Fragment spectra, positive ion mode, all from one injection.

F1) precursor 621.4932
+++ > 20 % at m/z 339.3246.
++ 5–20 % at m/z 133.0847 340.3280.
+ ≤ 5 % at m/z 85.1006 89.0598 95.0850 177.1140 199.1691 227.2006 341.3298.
C34H69O9+; most likely C34H68O9 as [M+H]+. No structure assigned. Confidence 0.92. Observed at 7.2 min.
Peak assignments: 339.3246 C22H43O2+
Possible structures for C34H68O9 [M+H]+ (probability): CCCCCCCCCCCCCCCCCCCC(=O)OCCOCCOCCOCCOCCOCCOCCO (in silico) (0.20); something else (0.80)

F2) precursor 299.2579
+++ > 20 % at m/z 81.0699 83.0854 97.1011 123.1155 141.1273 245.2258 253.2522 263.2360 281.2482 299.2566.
Ion formula C18H35O3+; adduct and structure open. Confidence 1.00. Observed at 5.2 min.
Peak assignments: 81.0699 C6H9+; 83.0854 C6H11+; 97.1011 C7H13+; 123.1155 C9H15+; 141.1273 C9H17O+; 245.2258 C18H29+; 253.2522 C17H33O+; 263.2360 C18H31O+; 299.2566 C18H35O3+ (precursor)

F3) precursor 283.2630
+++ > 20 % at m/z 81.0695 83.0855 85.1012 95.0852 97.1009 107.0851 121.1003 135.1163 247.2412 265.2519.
Ion formula C18H35O2+; adduct and structure open. Possibly formed in the source. Confidence 1.00. Observed at 5.1 min.
Peak assignments: 81.0695 C6H9+; 83.0855 C6H11+; 85.1012 C6H13+; 95.0852 C7H11+; 97.1009 C7H13+; 107.0851 C8H11+; 121.1003 C9H13+; 135.1163 C10H15+; 247.2412 C18H31+; 265.2519 C18H33O+

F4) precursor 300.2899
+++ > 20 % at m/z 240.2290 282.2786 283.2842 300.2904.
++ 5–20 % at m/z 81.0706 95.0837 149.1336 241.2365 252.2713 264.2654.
Ion formula C18H38NO2+; adduct and structure open. Possibly formed in the source. Confidence 1.00. Observed at 5.1 min.
Peak assignments: 282.2786 C18H36NO+; 300.2904 C18H38NO2+ (precursor)

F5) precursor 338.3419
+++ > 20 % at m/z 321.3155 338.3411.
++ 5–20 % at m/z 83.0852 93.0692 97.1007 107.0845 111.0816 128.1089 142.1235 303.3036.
C22H44NO+; most likely C22H43NO as [M+H]+. No structure assigned. Confidence 0.95. Observed at 7.4 min.
Peak assignments: 83.0852 C6H11+; 93.0692 C7H9+; 97.1007 C7H13+; 107.0845 C8H11+; 303.3036 C22H39+; 321.3155 C22H41O+; 338.3411 C22H44NO+ (precursor)

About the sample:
Organism: Homo sapiens
Mass spectrometer: maXis
Study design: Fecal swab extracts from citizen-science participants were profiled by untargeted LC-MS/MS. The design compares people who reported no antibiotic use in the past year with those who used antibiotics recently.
Material: feces (swab extract)
Extract: 90% ethanol
Method: RP C18 LC-MS/MS positive, maXis qTOF
Data set: AMG 500 antibiotics 09222016
